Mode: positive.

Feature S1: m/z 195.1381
- pico 135.1169 intens. 1.00 (C10H15+)
- pico 79.0543 intens. 0.97 (C6H7+)
- pico 93.0700 intens. 0.87 (C7H9+)
- pico 177.0548 intens. 0.49
- pico 107.0856 intens. 0.36 (C8H11+)
- pico 145.0285 intens. 0.32
- pico 83.0492 intens. 0.29 (C5H7O+)
- pico 81.0699 intens. 0.25 (C6H9+)
- pico 125.0598 intens. 0.23 (C7H9O2+)
- pico 95.0856 intens. 0.20 (C7H11+)
- pico 117.0335 intens. 0.18
- pico 57.0702 intens. 0.18 (C4H9+)
- pico 67.0544 intens. 0.16 (C5H7+)
- pico 91.0543 intens. 0.16 (C7H7+)
- pico 177.1638 intens. 0.15
- pico 121.1012 intens. 0.15 (C9H13+)
- pico 97.0649 intens. 0.15 (C6H9O+)
- pico 69.0700 intens. 0.15 (C5H9+)
- pico 149.1326 intens. 0.15 (C11H17+)
- pico 107.0492 intens. 0.12 (C7H7O+)
- pico 133.1013 intens. 0.12 (C10H13+)
- pico 139.0755 intens. 0.12 (C8H11O2+)
Result: Composition C12H19O2+; not identified further. Confidence 1.00. Eluted at 2.6 min.

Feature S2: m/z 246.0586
- pico 246.0585 intens. 1.00 (precursor)
- pico 228.0479 intens. 0.82 (C13H10NOS+)
- pico 212.0708 intens. 0.25 (C13H10NO2+)
- pico 204.0480 intens. 0.15 (C11H10NOS+)
- pico 182.0602 intens. 0.07 (C12H8NO+)
- pico 213.0786 intens. 0.06
- pico 176.0530 intens. 0.06 (C10H10NS+)
- pico 184.0758 intens. 0.05 (C12H10NO+)
- pico 173.0836 intens. 0.05
- pico 145.0648 intens. 0.05 (C10H9O+)
- pico 201.0370 intens. 0.04 (C12H9OS+)
- pico 194.0600 intens. 0.04 (C13H8NO+)
- pico 88.0758 intens. 0.04
- pico 159.0806 intens. 0.04 (C11H11O+)
- pico 160.0757 intens. 0.03
- pico 70.0653 intens. 0.03
- pico 229.0320 intens. 0.02
- pico 172.0759 intens. 0.02
- pico 156.0809 intens. 0.02
- pico 198.0553 intens. 0.02
- pico 106.0864 intens. 0.02
- pico 231.0350 intens. 0.02
Result: C13H12NO2S+; most likely C13H11NO2S as [M+H]+. No structure assigned. Confidence 0.99. Eluted at 2.6 min.

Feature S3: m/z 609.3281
- pico 180.1020 intens. 1.00 (C10H14NO2+)
- pico 303.1704 intens. 0.47 (C17H23N2O3+)
- pico 124.0758 intens. 0.22 (C7H10NO+)
- pico 484.2445 intens. 0.12 (C26H34N3O6+)
- pico 164.0706 intens. 0.11 (C9H10NO2+)
- pico 138.0915 intens. 0.07 (C8H12NO+)
- pico 120.0808 intens. 0.07 (C8H10N+)
- pico 287.1391 intens. 0.07 (C16H19N2O3+)
- pico 136.0759 intens. 0.05 (C8H10NO+)
- pico 317.1498 intens. 0.04
- pico 121.0886 intens. 0.03
- pico 182.0812 intens. 0.03
- pico 96.0808 intens. 0.03
- pico 190.1229 intens. 0.02
Result: C33H45N4O7+; most likely C33H44N4O7 as [M+H]+. No structure assigned. Likely class: Tetrapyrroles and derivatives. Confidence 0.95. Eluted at 2.6 min.
Candidates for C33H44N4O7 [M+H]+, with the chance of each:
30% CCC1=C(C)C(Cc2[nH]c(Cc3[nH]c(CC4NC(=O)C(C)=C4CCO)c(C)c3CCC(=O)O)c(CCC(=O)O)c2C)NC1=O
5% CC=C1C(=O)NC(Cc2[nH]c(Cc3[nH]c(=CC4NC(=O)C(C)C4CC)c(=CO)c3CCC(=O)O)c(CCC(=O)O)c2C)C1C
65% something else

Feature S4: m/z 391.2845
- pico 149.0235 intens. 1.00 (C8H5O3+)
- pico 355.2632 intens. 0.46 (C24H35O2+)
- pico 373.2743 intens. 0.22 (C24H37O3+)
- pico 81.0700 intens. 0.17 (C6H9+)
- pico 159.1170 intens. 0.15 (C12H15+)
- pico 105.0700 intens. 0.14 (C8H9+)
- pico 107.0856 intens. 0.13 (C8H11+)
- pico 133.1013 intens. 0.12 (C10H13+)
- pico 95.0856 intens. 0.12 (C7H11+)
- pico 119.0856 intens. 0.12 (C9H11+)
- pico 93.0700 intens. 0.12 (C7H9+)
- pico 71.0857 intens. 0.11 (C5H11+)
- pico 147.1170 intens. 0.11 (C11H15+)
- pico 57.0702 intens. 0.11 (C4H9+)
- pico 145.1013 intens. 0.10 (C11H13+)
- pico 121.1012 intens. 0.09 (C9H13+)
- pico 161.1326 intens. 0.08 (C12H17+)
- pico 167.0340 intens. 0.08 (C8H7O4+)
- pico 91.0543 intens. 0.08 (C7H7+)
- pico 232.1698 intens. 0.08
- pico 67.0544 intens. 0.07 (C5H7+)
- pico 131.0857 intens. 0.07 (C10H11+)
Result: Composition C24H39O4+; not identified further. Likely class: Steroids and steroid derivatives. Confidence 1.00. Eluted at 2.6 min.

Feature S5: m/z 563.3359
- pico 85.0285 intens. 1.00 (C4H5O2+)
- pico 563.3362 intens. 0.93 (precursor)
- pico 126.0220 intens. 0.49 (C2H8NO3S+)
- pico 60.0811 intens. 0.26 (C3H10N+)
- pico 438.3214 intens. 0.20 (C25H44NO5+)
- pico 121.1012 intens. 0.16 (C9H13+)
- pico 81.0700 intens. 0.16 (C6H9+)
- pico 67.0544 intens. 0.15 (C5H7+)
- pico 93.0700 intens. 0.15 (C7H9+)
- pico 95.0856 intens. 0.13 (C7H11+)
- pico 135.1169 intens. 0.12 (C10H15+)
- pico 144.1020 intens. 0.12 (C7H14NO2+)
- pico 79.0543 intens. 0.11 (C6H7+)
- pico 107.0856 intens. 0.08 (C8H11+)
- pico 91.0543 intens. 0.07 (C7H7+)
- pico 108.0114 intens. 0.07 (C2H6NO2S+)
- pico 69.0700 intens. 0.07 (C5H9+)
- pico 55.0546 intens. 0.07 (C4H7+)
- pico 83.0855 intens. 0.06 (C6H11+)
- pico 277.2165 intens. 0.06 (C18H29O2+)
- pico 109.1012 intens. 0.06 (C8H13+)
- pico 402.2315 intens. 0.05 (C20H36NO5S+)
Result: C27H51N2O8S+; most likely C27H50N2O8S as [M+H]+. No structure assigned. Confidence 0.93. Eluted at 2.6 min.
Candidates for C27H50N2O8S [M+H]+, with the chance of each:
19% C[N+](C)(C)CC(CC(=O)[O-])OC(=O)CCCCCCCC=CCCCCCCCC(=O)NCCS(=O)(=O)O (in silico)
81% something else

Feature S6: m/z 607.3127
- pico 166.0863 intens. 1.00 (C9H12NO2+)
- pico 148.0757 intens. 0.49 (C9H10NO+)
- pico 291.1703 intens. 0.38 (C16H23N2O3+)
- pico 301.1547 intens. 0.33 (C17H21N2O3+)
- pico 180.1020 intens. 0.27 (C10H14NO2+)
- pico 86.0965 intens. 0.15 (C5H12N+)
- pico 359.1600 intens. 0.14 (C19H23N2O5+)
- pico 181.1336 intens. 0.12 (C10H17N2O+)
- pico 106.0652 intens. 0.11 (C7H8N+)
- pico 273.1598 intens. 0.10 (C16H21N2O2+)
- pico 303.1700 intens. 0.10 (C17H23N2O3+)
- pico 124.0758 intens. 0.08 (C7H10NO+)
- pico 482.2277 intens. 0.07 (C26H32N3O6+)
- pico 209.1285 intens. 0.06 (C11H17N2O2+)
- pico 120.0809 intens. 0.05 (C8H10N+)
- pico 138.0915 intens. 0.04 (C8H12NO+)
- pico 322.2122 intens. 0.04 (C17H28N3O3+)
- pico 287.1389 intens. 0.04 (C16H19N2O3+)
- pico 68.0496 intens. 0.04 (C4H6N+)
- pico 164.0706 intens. 0.04 (C9H10NO2+)
- pico 346.1911 intens. 0.04
- pico 464.2174 intens. 0.04
Result: C33H43N4O7+; most likely C33H42N4O7 as [M+H]+. No structure assigned. Likely class: Tetrapyrroles and derivatives. Confidence 0.92. Eluted at 2.7 min.

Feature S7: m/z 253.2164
- pico 81.0700 intens. 1.00 (C6H9+)
- pico 69.0701 intens. 0.99 (C5H9+)
- pico 95.0856 intens. 0.90 (C7H11+)
- pico 55.0546 intens. 0.70 (C4H7+)
- pico 67.0544 intens. 0.65 (C5H7+)
- pico 83.0856 intens. 0.65 (C6H11+)
- pico 97.1013 intens. 0.53 (C7H13+)
- pico 217.1953 intens. 0.48 (C16H25+)
- pico 253.2174 intens. 0.48 (precursor)
- pico 93.0700 intens. 0.48 (C7H9+)
- pico 121.1013 intens. 0.45 (C9H13+)
- pico 109.1014 intens. 0.43 (C8H13+)
- pico 135.1169 intens. 0.39 (C10H15+)
- pico 235.2058 intens. 0.39 (C16H27O+)
- pico 107.0857 intens. 0.32 (C8H11+)
- pico 133.1013 intens. 0.32 (C10H13+)
- pico 79.0544 intens. 0.30 (C6H7+)
- pico 105.0700 intens. 0.28 (C8H9+)
- pico 91.0544 intens. 0.28 (C7H7+)
- pico 119.0857 intens. 0.28 (C9H11+)
- pico 147.1171 intens. 0.26
- pico 123.1169 intens. 0.22 (C9H15+)
Result: Composition C16H29O2+; not identified further. Likely class: Fatty Acyls. Confidence 1.00. Eluted at 2.7 min.

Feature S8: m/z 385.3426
- pico 72.0809 intens. 1.00 (C4H10N+)
- pico 367.3320 intens. 0.97 (C22H43N2O2+)
- pico 385.3425 intens. 0.80 (precursor)
- pico 350.3055 intens. 0.48 (C22H40NO2+)
- pico 95.0856 intens. 0.24 (C7H11+)
- pico 81.0700 intens. 0.22 (C6H9+)
- pico 67.0544 intens. 0.20 (C5H7+)
- pico 55.0546 intens. 0.17 (C4H7+)
- pico 93.0700 intens. 0.15 (C7H9+)
- pico 69.0700 intens. 0.14 (C5H9+)
- pico 121.1012 intens. 0.13 (C9H13+)
- pico 107.0856 intens. 0.11 (C8H11+)
- pico 109.1013 intens. 0.10 (C8H13+)
- pico 79.0543 intens. 0.10 (C6H7+)
- pico 83.0856 intens. 0.08 (C6H11+)
- pico 135.1170 intens. 0.08 (C10H15+)
- pico 105.0700 intens. 0.07 (C8H9+)
- pico 70.0653 intens. 0.07 (C4H8N+)
- pico 91.0543 intens. 0.07 (C7H7+)
- pico 98.0602 intens. 0.07 (C5H8NO+)
- pico 119.0856 intens. 0.07 (C9H11+)
- pico 133.1013 intens. 0.06 (C10H13+)
Result: C22H45N2O3+; most likely C22H44N2O3 as [M+H]+. No structure assigned. Likely class: Fatty Acyls. Confidence 0.98. Eluted at 2.7 min.

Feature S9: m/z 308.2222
- pico 86.0965 intens. 1.00 (C5H12N+)
- pico 132.1020 intens. 0.55 (C6H14NO2+)
- pico 308.2222 intens. 0.51 (precursor)
- pico 93.0700 intens. 0.35 (C7H9+)
- pico 135.1169 intens. 0.23 (C10H15+)
- pico 262.2166 intens. 0.19 (C17H28NO+)
- pico 107.0856 intens. 0.19 (C8H11+)
- pico 177.1275 intens. 0.18 (C12H17O+)
- pico 79.0543 intens. 0.17 (C6H7+)
- pico 149.1326 intens. 0.16 (C11H17+)
- pico 133.1013 intens. 0.14 (C10H13+)
- pico 81.0700 intens. 0.13 (C6H9+)
- pico 91.0543 intens. 0.10 (C7H7+)
- pico 69.0700 intens. 0.10 (C5H9+)
- pico 67.0544 intens. 0.08 (C5H7+)
- pico 95.0856 intens. 0.07 (C7H11+)
- pico 105.0701 intens. 0.05 (C8H9+)
- pico 121.1012 intens. 0.04 (C9H13+)
- pico 131.0857 intens. 0.04 (C10H11+)
- pico 135.0807 intens. 0.04
- pico 159.1169 intens. 0.03 (C12H15+)
- pico 55.0546 intens. 0.03 (C4H7+)
Result: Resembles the [M+H]+ spectrum of JA-L-Ile (CCC=CCC1C(=O)CCC1CC(=O)NC(C(=O)O)C(C)CC, m/z 324.2169); the precursor differs by -O. 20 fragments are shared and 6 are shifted. So [M+H]+ of C18H29NO3. Suggests one oxygen fewer (a deoxy form). The link is tentative. Eluted at 2.7 min.

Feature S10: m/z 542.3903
- pico 131.0704 intens. 1.00 (C6H11O3+)
- pico 59.0495 intens. 0.99 (C3H7O+)
- pico 138.0915 intens. 0.58
- pico 139.0950 intens. 0.20
- pico 251.1754 intens. 0.18
- pico 252.1790 intens. 0.18
- pico 120.0809 intens. 0.18
- pico 116.0707 intens. 0.18
- pico 427.2420 intens. 0.18
- pico 280.1739 intens. 0.14
- pico 140.1071 intens. 0.14
- pico 103.0754 intens. 0.13 (C5H11O2+)
- pico 279.1707 intens. 0.13
- pico 122.0601 intens. 0.10
- pico 207.1493 intens. 0.10
- pico 70.0653 intens. 0.09
- pico 117.0911 intens. 0.08 (C6H13O2+)
- pico 189.1123 intens. 0.07 (C9H17O4+)
- pico 263.1392 intens. 0.06
- pico 121.0842 intens. 0.06
- pico 94.0652 intens. 0.06
- pico 264.1429 intens. 0.06
Result: Composition C26H56NO10+; not identified further. Confidence 0.91. Eluted at 2.7 min.

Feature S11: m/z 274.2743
- pico 274.2744 intens. 1.00 (precursor)
- pico 88.0758 intens. 0.13
- pico 70.0653 intens. 0.10
- pico 106.0864 intens. 0.07
- pico 218.1177 intens. 0.07
- pico 256.2639 intens. 0.06 (C16H34NO+)
- pico 57.0703 intens. 0.04 (C4H9+)
- pico 102.0916 intens. 0.04
- pico 145.1012 intens. 0.03
- pico 187.1484 intens. 0.02
- pico 81.0699 intens. 0.02 (C6H9+)
- pico 71.0857 intens. 0.02 (C5H11+)
- pico 95.0857 intens. 0.02 (C7H11+)
- pico 121.0286 intens. 0.02
- pico 93.0699 intens. 0.02 (C7H9+)
- pico 146.1048 intens. 0.02
- pico 105.0702 intens. 0.02
- pico 67.0544 intens. 0.02 (C5H7+)
- pico 131.0858 intens. 0.02
- pico 107.0857 intens. 0.02 (C8H11+)
- pico 79.0544 intens. 0.02 (C6H7+)
- pico 119.0856 intens. 0.02
Result: Composition C16H36NO2+; not identified further. Confidence 1.00. Eluted at 2.7 min.

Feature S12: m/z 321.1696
- pico 167.0704 intens. 1.00 (C9H11O3+)
- pico 303.1594 intens. 0.84 (C18H23O4+)
- pico 205.0861 intens. 0.73 (C12H13O3+)
- pico 275.1644 intens. 0.43 (C17H23O3+)
- pico 285.1489 intens. 0.38 (C18H21O3+)
- pico 165.0549 intens. 0.38 (C9H9O3+)
- pico 109.1013 intens. 0.28 (C8H13+)
- pico 191.0704 intens. 0.23 (C11H11O3+)
- pico 81.0700 intens. 0.22 (C6H9+)
- pico 93.0700 intens. 0.22 (C7H9+)
- pico 55.0546 intens. 0.19 (C4H7+)
- pico 137.0599 intens. 0.19 (C8H9O2+)
- pico 95.0856 intens. 0.18 (C7H11+)
- pico 151.0755 intens. 0.17 (C9H11O2+)
- pico 321.1700 intens. 0.14 (precursor)
- pico 107.0856 intens. 0.13 (C8H11+)
- pico 257.1540 intens. 0.13 (C17H21O2+)
- pico 69.0701 intens. 0.13 (C5H9+)
- pico 121.1012 intens. 0.13 (C9H13+)
- pico 125.0963 intens. 0.13 (C8H13O+)
- pico 67.0544 intens. 0.12 (C5H7+)
- pico 109.0649 intens. 0.11 (C7H9O+)
Result: Composition C18H25O5+; not identified further. Confidence 0.93. Eluted at 2.7 min.

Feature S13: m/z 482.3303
- pico 75.0264 intens. 1.00 (C3H7S+)
- pico 428.2984 intens. 0.66 (C27H42NOS+)
- pico 337.2527 intens. 0.20 (C24H33O+)
- pico 446.3090 intens. 0.18 (C27H44NO2S+)
- pico 464.2740 intens. 0.16
- pico 81.0700 intens. 0.13 (C6H9+)
- pico 105.0701 intens. 0.13 (C8H9+)
- pico 95.0856 intens. 0.12 (C7H11+)
- pico 209.1329 intens. 0.12 (C16H17+)
- pico 126.0221 intens. 0.12 (C2H8NO3S+)
- pico 107.0857 intens. 0.11 (C8H11+)
- pico 93.0700 intens. 0.11 (C7H9+)
- pico 92.0529 intens. 0.11 (C3H10NS+)
- pico 319.2425 intens. 0.11 (C24H31+)
- pico 119.0856 intens. 0.10 (C9H11+)
- pico 159.1171 intens. 0.10 (C12H15+)
- pico 133.1013 intens. 0.10 (C10H13+)
- pico 145.1013 intens. 0.09 (C11H13+)
- pico 213.1642 intens. 0.09 (C16H21+)
- pico 67.0544 intens. 0.08 (C5H7+)
- pico 91.0543 intens. 0.08 (C7H7+)
- pico 147.1170 intens. 0.08 (C11H15+)
Result: C27H48NO4S+; most likely C27H47NO4S as [M+H]+. No structure assigned. Likely class: Steroids and steroid derivatives. Confidence 0.97. Eluted at 2.8 min.
Candidates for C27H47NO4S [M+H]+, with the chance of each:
45% CSCCNC(=O)CCC(C)C1CCC2C3C(O)CC4CC(O)CCC4(C)C3CC(O)C12C
14% CSCCNC(=O)CCC(C)C1CCC2C3C(O)C(O)C4CC(O)CCC4(C)C3CCC12C
3% CSCCNC(=O)CCC(C)C1C(O)CC2C3C(O)CC4CC(O)CCC4(C)C3CCC21C (in silico)
38% something else

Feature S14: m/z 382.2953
- pico 382.2934 intens. 1.00 (precursor)
- pico 85.0285 intens. 0.98 (C4H5O2+)
- pico 69.0701 intens. 0.55 (C5H9+)
- pico 60.0811 intens. 0.25 (C3H10N+)
- pico 102.0915 intens. 0.23
- pico 81.0700 intens. 0.18 (C6H9+)
- pico 109.1014 intens. 0.16 (C8H13+)
- pico 67.0545 intens. 0.14 (C5H7+)
- pico 104.1072 intens. 0.14
- pico 95.0856 intens. 0.12 (C7H11+)
- pico 123.1170 intens. 0.10 (C9H15+)
- pico 59.0495 intens. 0.07
- pico 55.0547 intens. 0.06 (C4H7+)
- pico 83.0856 intens. 0.06 (C6H11+)
- pico 144.1021 intens. 0.06 (C7H14NO2+)
- pico 105.0700 intens. 0.04 (C8H9+)
- pico 93.0702 intens. 0.04
- pico 107.0857 intens. 0.04
- pico 97.1013 intens. 0.04 (C7H13+)
- pico 58.0655 intens. 0.03
- pico 131.0704 intens. 0.03
- pico 121.1014 intens. 0.03 (C9H13+)
Result: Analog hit: CAR 18:2 | [M+H]+ | delta -42.0470 | -C3H6. 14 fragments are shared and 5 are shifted. That gives C22H39NO4 ([M+H]+). The formula is firmer than the structure. Eluted at 2.8 min.

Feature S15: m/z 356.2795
- pico 356.2796 intens. 1.00 (precursor)
- pico 81.0700 intens. 0.25 (C6H9+)
- pico 60.0447 intens. 0.23 (C2H6NO+)
- pico 95.0856 intens. 0.22 (C7H11+)
- pico 67.0544 intens. 0.18 (C5H7+)
- pico 314.2691 intens. 0.11 (C18H36NO3+)
- pico 109.1013 intens. 0.10 (C8H13+)
- pico 296.2586 intens. 0.08 (C18H34NO2+)
- pico 93.0699 intens. 0.06 (C7H9+)
- pico 69.0700 intens. 0.06 (C5H9+)
- pico 55.0546 intens. 0.06 (C4H7+)
- pico 79.0543 intens. 0.05 (C6H7+)
- pico 158.1540 intens. 0.05 (C9H20NO+)
- pico 107.0856 intens. 0.05 (C8H11+)
- pico 121.1013 intens. 0.05 (C9H13+)
- pico 83.0855 intens. 0.04 (C6H11+)
- pico 135.1169 intens. 0.03 (C10H15+)
- pico 154.1227 intens. 0.03 (C9H16NO+)
- pico 123.1169 intens. 0.03 (C9H15+)
- pico 105.0700 intens. 0.03 (C8H9+)
- pico 91.0542 intens. 0.03 (C7H7+)
- pico 119.0856 intens. 0.03 (C9H11+)
Result: Composition C20H38NO4+; not identified further. Confidence 1.00. Eluted at 2.8 min.

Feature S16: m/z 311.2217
- pico 293.2119 intens. 1.00 (C18H29O3+)
- pico 81.0700 intens. 0.98 (C6H9+)
- pico 67.0544 intens. 0.91 (C5H7+)
- pico 95.0856 intens. 0.84 (C7H11+)
- pico 275.2010 intens. 0.74 (C18H27O2+)
- pico 156.0770 intens. 0.69
- pico 93.0700 intens. 0.63 (C7H9+)
- pico 108.0445 intens. 0.60
- pico 79.0543 intens. 0.55 (C6H7+)
- pico 55.0546 intens. 0.49 (C4H7+)
- pico 91.0543 intens. 0.46 (C7H7+)
- pico 209.1174 intens. 0.43 (C12H17O3+)
- pico 107.0857 intens. 0.42 (C8H11+)
- pico 69.0700 intens. 0.42 (C5H9+)
- pico 109.1013 intens. 0.41 (C8H13+)
- pico 156.0114 intens. 0.41
- pico 105.0700 intens. 0.37 (C8H9+)
- pico 133.1013 intens. 0.37 (C10H13+)
- pico 121.1013 intens. 0.36 (C9H13+)
- pico 237.1122 intens. 0.35
- pico 119.0857 intens. 0.34 (C9H11+)
- pico 57.0703 intens. 0.32 (C4H9+)
Result: Composition C18H31O4+; not identified further. Confidence 1.00. Eluted at 2.8 min.

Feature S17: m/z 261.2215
- pico 261.2215 intens. 1.00 (precursor)
- pico 93.0700 intens. 0.34 (C7H9+)
- pico 121.1013 intens. 0.32 (C9H13+)
- pico 81.0700 intens. 0.30 (C6H9+)
- pico 67.0544 intens. 0.28 (C5H7+)
- pico 95.0856 intens. 0.26 (C7H11+)
- pico 79.0543 intens. 0.24 (C6H7+)
- pico 107.0856 intens. 0.22 (C8H11+)
- pico 243.2110 intens. 0.22 (C18H27+)
- pico 135.1169 intens. 0.22 (C10H15+)
- pico 91.0543 intens. 0.20 (C7H7+)
- pico 105.0700 intens. 0.18 (C8H9+)
- pico 119.0857 intens. 0.17 (C9H11+)
- pico 147.1169 intens. 0.16 (C11H15+)
- pico 133.1013 intens. 0.15 (C10H13+)
- pico 161.1326 intens. 0.14 (C12H17+)
- pico 131.0856 intens. 0.14 (C10H11+)
- pico 145.1013 intens. 0.12 (C11H13+)
- pico 109.1013 intens. 0.11 (C8H13+)
- pico 69.0700 intens. 0.09 (C5H9+)
- pico 159.1170 intens. 0.09 (C12H15+)
- pico 55.0546 intens. 0.09 (C4H7+)
Result: Formula only (level 4): ion C18H29O+; adduct uncertain. Eluted at 2.8 min.

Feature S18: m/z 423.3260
- pico 149.0962 intens. 1.00 (C10H13O+)
- pico 189.1275 intens. 0.35 (C13H17O+)
- pico 133.1013 intens. 0.11 (C10H13+)
- pico 121.1012 intens. 0.09 (C9H13+)
- pico 105.0700 intens. 0.08 (C8H9+)
- pico 93.0700 intens. 0.08 (C7H9+)
- pico 423.3292 intens. 0.07 (precursor)
- pico 81.0699 intens. 0.06 (C6H9+)
- pico 109.1013 intens. 0.05 (C8H13+)
- pico 119.0856 intens. 0.05 (C9H11+)
- pico 95.0856 intens. 0.05 (C7H11+)
- pico 107.0856 intens. 0.04 (C8H11+)
- pico 159.1169 intens. 0.04 (C12H15+)
- pico 201.1639 intens. 0.04
- pico 145.1013 intens. 0.04
- pico 244.0429 intens. 0.03
- pico 91.0543 intens. 0.03
- pico 79.0543 intens. 0.03
- pico 69.0700 intens. 0.03
- pico 147.1170 intens. 0.03
- pico 187.1119 intens. 0.03
- pico 163.1117 intens. 0.03
Result: Composition C29H43O2+; not identified further. Likely class: Prenol lipids. Confidence 0.99. Eluted at 2.8 min.

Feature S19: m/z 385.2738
- pico 81.0700 intens. 1.00 (C6H9+)
- pico 95.0856 intens. 0.96 (C7H11+)
- pico 107.0856 intens. 0.83 (C8H11+)
- pico 93.0700 intens. 0.78 (C7H9+)
- pico 105.0700 intens. 0.64 (C8H9+)
- pico 119.0857 intens. 0.62 (C9H11+)
- pico 385.2728 intens. 0.61 (precursor)
- pico 121.1012 intens. 0.59 (C9H13+)
- pico 67.0544 intens. 0.56 (C5H7+)
- pico 109.1012 intens. 0.50 (C8H13+)
- pico 133.1013 intens. 0.42 (C10H13+)
- pico 85.0285 intens. 0.41 (C4H5O2+)
- pico 367.3006 intens. 0.40
- pico 135.1169 intens. 0.40 (C10H15+)
- pico 147.1169 intens. 0.40 (C11H15+)
- pico 145.1012 intens. 0.40 (C11H13+)
- pico 79.0543 intens. 0.39 (C6H7+)
- pico 91.0543 intens. 0.38 (C7H7+)
- pico 159.1169 intens. 0.37 (C12H15+)
- pico 149.0963 intens. 0.36 (C10H13O+)
- pico 55.0546 intens. 0.35 (C4H7+)
- pico 69.0700 intens. 0.34 (C5H9+)
Result: Level 4: C25H37O3+. Eluted at 2.8 min.

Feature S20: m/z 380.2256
- pico 151.0755 intens. 1.00 (C9H11O2+)
- pico 75.0264 intens. 0.79 (C3H7S+)
- pico 230.1575 intens. 0.57 (C12H24NOS+)
- pico 191.1068 intens. 0.32 (C12H15O2+)
- pico 69.0700 intens. 0.25 (C5H9+)
- pico 380.2267 intens. 0.25 (precursor)
- pico 95.0856 intens. 0.15 (C7H11+)
- pico 81.0700 intens. 0.14 (C6H9+)
- pico 362.2893 intens. 0.14
- pico 123.0805 intens. 0.12 (C8H11O+)
- pico 67.0544 intens. 0.12 (C5H7+)
- pico 92.0528 intens. 0.11 (C3H10NS+)
- pico 242.1577 intens. 0.11 (C13H24NOS+)
- pico 271.1696 intens. 0.10 (C18H23O2+)
- pico 93.0700 intens. 0.10 (C7H9+)
- pico 111.1168 intens. 0.09 (C8H15+)
- pico 177.0913 intens. 0.08 (C11H13O2+)
- pico 72.0809 intens. 0.07 (C4H10N+)
- pico 139.1118 intens. 0.07 (C9H15O+)
- pico 289.1802 intens. 0.07 (C18H25O3+)
- pico 105.0699 intens. 0.06 (C8H9+)
- pico 135.0806 intens. 0.06 (C9H11O+)
Result: C21H34NO3S+; most likely C21H33NO3S as [M+H]+. No structure assigned. Likely class: Benzopyrans. Confidence 0.97. Eluted at 2.8 min.
Candidates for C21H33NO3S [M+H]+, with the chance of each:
21% CSCCNC(=O)C(C)CCCC1(C)CCc2cc(O)c(C)c(C)c2O1 (in silico)
79% something else

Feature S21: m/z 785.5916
- pico 357.2785 intens. 1.00 (C24H37O2+)
- pico 81.0699 intens. 0.17 (C6H9+)
- pico 95.0855 intens. 0.16 (C7H11+)
- pico 107.0855 intens. 0.14 (C8H11+)
- pico 339.2681 intens. 0.13 (C24H35O+)
- pico 135.1168 intens. 0.12 (C10H15+)
- pico 93.0699 intens. 0.11 (C7H9+)
- pico 121.1011 intens. 0.11 (C9H13+)
- pico 109.1012 intens. 0.10 (C8H13+)
- pico 147.1168 intens. 0.10 (C11H15+)
- pico 119.0855 intens. 0.10 (C9H11+)
- pico 105.0699 intens. 0.10 (C8H9+)
- pico 133.1012 intens. 0.09 (C10H13+)
- pico 215.1794 intens. 0.09 (C16H23+)
- pico 161.1324 intens. 0.08 (C12H17+)
- pico 149.1325 intens. 0.08 (C11H17+)
- pico 67.0544 intens. 0.07 (C5H7+)
- pico 175.1481 intens. 0.06 (C13H19+)
- pico 247.1691 intens. 0.05 (C16H23O2+)
- pico 79.0542 intens. 0.05 (C6H7+)
- pico 321.2575 intens. 0.05 (C24H33+)
- pico 159.1168 intens. 0.05 (C12H15+)
Result: Composition C48H81O8+; not identified further. Likely class: Steroids and steroid derivatives. Confidence 1.00. Eluted at 2.9 min.
Candidates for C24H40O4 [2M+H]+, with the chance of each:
30% Deoxycholic acid, CC(CCC(=O)O)C1CCC2C3CCC4CC(O)CCC4(C)C3CC(O)C12C
4% ChenoDeoxyCholic acid, CC(CCC(=O)O)C1CCC2C3C(O)CC4CC(O)CCC4(C)C3CCC12C
66% something else

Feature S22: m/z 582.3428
- pico 146.0602 intens. 1.00 (C9H8NO+)
- pico 192.0658 intens. 0.48 (C10H10NO3+)
- pico 355.2633 intens. 0.17 (C24H35O2+)
- pico 174.0552 intens. 0.17 (C10H8NO2+)
- pico 81.0700 intens. 0.04
- pico 105.0700 intens. 0.03
- pico 145.1014 intens. 0.03
- pico 95.0856 intens. 0.03
- pico 159.1169 intens. 0.02
- pico 107.0858 intens. 0.02
- pico 93.0700 intens. 0.02
Result: C34H48NO7+; most likely C34H47NO7 as [M+H]+. No structure assigned. Likely class: Steroids and steroid derivatives. Confidence 0.98. Eluted at 2.9 min.
Candidates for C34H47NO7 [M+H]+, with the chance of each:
17% CC(CCC(=O)O)C1CCC2C3C(O)CC4CC(OC(=O)CC5C(=O)Nc6ccccc65)CCC4(C)C3CC(O)C12C (in silico)
83% something else

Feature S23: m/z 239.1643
- pico 109.1013 intens. 1.00 (C8H13+)
- pico 221.1537 intens. 0.81 (C14H21O2+)
- pico 69.0700 intens. 0.63 (C5H9+)
- pico 153.0911 intens. 0.29 (C9H13O2+)
- pico 95.0856 intens. 0.22 (C7H11+)
- pico 123.1169 intens. 0.22 (C9H15+)
- pico 67.0544 intens. 0.21 (C5H7+)
- pico 83.0128 intens. 0.20 (C4H3O2+)
- pico 165.0912 intens. 0.18 (C10H13O2+)
- pico 81.0700 intens. 0.17 (C6H9+)
- pico 147.1169 intens. 0.13 (C11H15+)
- pico 139.0755 intens. 0.08 (C8H11O2+)
- pico 137.0962 intens. 0.07 (C9H13O+)
- pico 119.0856 intens. 0.07 (C9H11+)
- pico 125.0961 intens. 0.07 (C8H13O+)
- pico 239.1633 intens. 0.06 (precursor)
- pico 113.0598 intens. 0.06 (C6H9O2+)
- pico 111.0805 intens. 0.05 (C7H11O+)
- pico 107.0856 intens. 0.05 (C8H11+)
- pico 175.1482 intens. 0.05 (C13H19+)
- pico 105.0700 intens. 0.05 (C8H9+)
- pico 123.0806 intens. 0.05 (C8H11O+)
Result: Composition C14H23O3+; not identified further. Confidence 1.00. Eluted at 2.9 min.

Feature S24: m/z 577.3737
- pico 141.0183 intens. 1.00 (C6H5O4+)
- pico 383.3309 intens. 1.00 (C27H43O+)
- pico 109.0649 intens. 0.71 (C7H9O+)
- pico 97.0649 intens. 0.70 (C6H9O+)
- pico 401.3415 intens. 0.50 (C27H45O2+)
- pico 59.0495 intens. 0.45 (C3H7O+)
- pico 81.0700 intens. 0.23 (C6H9+)
- pico 505.3348 intens. 0.23
- pico 95.0128 intens. 0.22 (C5H3O2+)
- pico 95.0856 intens. 0.21 (C7H11+)
- pico 257.1899 intens. 0.20 (C18H25O+)
- pico 69.0700 intens. 0.19 (C5H9+)
- pico 93.0699 intens. 0.13 (C7H9+)
- pico 85.0285 intens. 0.13 (C4H5O2+)
- pico 105.0699 intens. 0.12 (C8H9+)
- pico 119.0857 intens. 0.12 (C9H11+)
- pico 123.0805 intens. 0.11 (C8H11O+)
- pico 109.1013 intens. 0.11 (C8H13+)
- pico 107.0855 intens. 0.11 (C8H11+)
- pico 159.1169 intens. 0.11 (C12H15+)
- pico 79.0543 intens. 0.11 (C6H7+)
- pico 133.1013 intens. 0.09 (C10H13+)
Result: C33H53O8+; most likely C33H52O8 as [M+H]+. No structure assigned. Likely class: Steroids and steroid derivatives. Confidence 0.94. Eluted at 2.9 min.

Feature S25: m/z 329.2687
- pico 279.2321 intens. 1.00 (C18H31O2+)
- pico 81.0700 intens. 0.97 (C6H9+)
- pico 95.0856 intens. 0.86 (C7H11+)
- pico 67.0544 intens. 0.76 (C5H7+)
- pico 109.1013 intens. 0.47 (C8H13+)
- pico 93.0699 intens. 0.32 (C7H9+)
- pico 261.2215 intens. 0.29 (C18H29O+)
- pico 69.0700 intens. 0.29 (C5H9+)
- pico 121.1012 intens. 0.26 (C9H13+)
- pico 79.0544 intens. 0.23 (C6H7+)
- pico 123.1169 intens. 0.22 (C9H15+)
- pico 55.0546 intens. 0.22 (C4H7+)
- pico 107.0856 intens. 0.21 (C8H11+)
- pico 297.2424 intens. 0.18 (C18H33O3+)
- pico 135.1169 intens. 0.17 (C10H15+)
- pico 83.0856 intens. 0.15 (C6H11+)
- pico 243.2108 intens. 0.14 (C18H27+)
- pico 91.0543 intens. 0.13 (C7H7+)
- pico 119.0856 intens. 0.13 (C9H11+)
- pico 161.1326 intens. 0.12 (C12H17+)
- pico 133.1012 intens. 0.12 (C10H13+)
- pico 147.1169 intens. 0.11 (C11H15+)
Result: C19H37O4+; most likely C19H36O4 as [M+H]+. No structure assigned. Confidence 0.87. Eluted at 3.0 min.

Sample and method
Organism: Mus musculus
Instrument: Q Exactive
This injection: time: 12 days post infection; method: reverse phase C8, positive ESI, Q Exactive Plus, ddMS2; material: colon contents; treatment: uninfected control
Dataset: Mice GIMap Large-Intestine Positive
Repository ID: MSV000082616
